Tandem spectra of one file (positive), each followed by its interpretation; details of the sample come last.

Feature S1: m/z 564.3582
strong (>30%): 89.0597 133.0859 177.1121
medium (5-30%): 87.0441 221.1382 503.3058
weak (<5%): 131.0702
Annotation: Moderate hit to dodecaethylene glycol, C(COCCOCCOCCO)OCCOCCOCCOCCOCCOCCOCCOCCO; C24H50O13 as [M+NH4]+. The formula is firmer than the structure. Belongs to Organic oxygen compounds / Organooxygen compounds. Retention time: 9.6 min.
Fragment ions: 87.0441 C4H7O2+; 89.0597 C4H9O2+; 131.0702 C6H11O3+; 133.0859 C6H13O3+; 177.1121 C8H17O4+; 221.1382 C10H21O5+; 503.3058 C22H47O12+ loss of C2H7NO

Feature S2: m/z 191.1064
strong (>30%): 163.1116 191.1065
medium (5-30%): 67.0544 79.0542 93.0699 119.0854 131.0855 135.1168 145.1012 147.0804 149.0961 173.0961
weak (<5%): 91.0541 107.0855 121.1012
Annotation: Ion formula C12H15O2+; adduct and structure open. May be an in-source fragment. Confidence 1.00. Retention time: 9.7 min.
Fragment ions: 67.0544 C5H7+; 79.0542 C6H7+; 93.0699 C7H9+ loss of C5H6O2; 107.0855 C8H11+ loss of C4H4O2; 119.0854 C9H11+ loss of C3H4O2; 131.0855 C10H11+ loss of C2H4O2; 135.1168 C10H15+ loss of C2O2; 145.1012 C11H13+ loss of CH2O2; 147.0804 C10H11O+ loss of C2H4O; 149.0961 C10H13O+ loss of C2H2O; 163.1116 C11H15O+ loss of CO; 173.0961 C12H13O+ loss of H2O; 191.1065 C12H15O2+ precursor

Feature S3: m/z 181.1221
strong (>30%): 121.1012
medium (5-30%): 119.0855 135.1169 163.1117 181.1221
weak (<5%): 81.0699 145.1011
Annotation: Ion formula C11H17O2+; adduct and structure open. Confidence 1.00. Retention time: 9.7 min.
Fragment ions: 81.0699 C6H9+; 119.0855 C9H11+ loss of C2H6O2; 121.1012 C9H13+ loss of C2H4O2; 135.1169 C10H15+ loss of CH2O2; 163.1117 C11H15O+ loss of H2O; 181.1221 C11H17O2+ precursor

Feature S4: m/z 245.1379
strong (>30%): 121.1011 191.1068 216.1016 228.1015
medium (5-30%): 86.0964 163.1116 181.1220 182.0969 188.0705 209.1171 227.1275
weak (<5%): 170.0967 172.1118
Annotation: C12H21O5+; most likely C12H20O5 as [M+H]+. No structure assigned. Confidence 0.94. Retention time: 9.7 min.
Fragment ions: 121.1011 C9H13+; 163.1116 C11H15O+ loss of CH6O4; 181.1220 C11H17O2+ loss of CH2O2 + H2O; 191.1068 C12H15O2+ loss of 3 H2O; 209.1171 C12H17O3+ loss of 2 H2O; 227.1275 C12H19O4+ loss of H2O

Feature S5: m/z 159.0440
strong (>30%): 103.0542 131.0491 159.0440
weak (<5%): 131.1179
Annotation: Ion formula C10H7O2+; adduct and structure open. Confidence 1.00. Retention time: 9.7 min.
Fragment ions: 103.0542 C8H7+ loss of C2O2; 131.0491 C9H7O+ loss of CO; 159.0440 C10H7O2+ precursor

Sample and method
Organism: Homo sapiens
Sample metadata: extract: wet; method: LC-MS/MS positive, data-dependent MS2 setting IE0; material: stool; treatment: vegan diet
Study: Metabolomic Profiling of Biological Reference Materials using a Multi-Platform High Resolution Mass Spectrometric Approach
Keywords: Metabolomics, Biofluid
Repository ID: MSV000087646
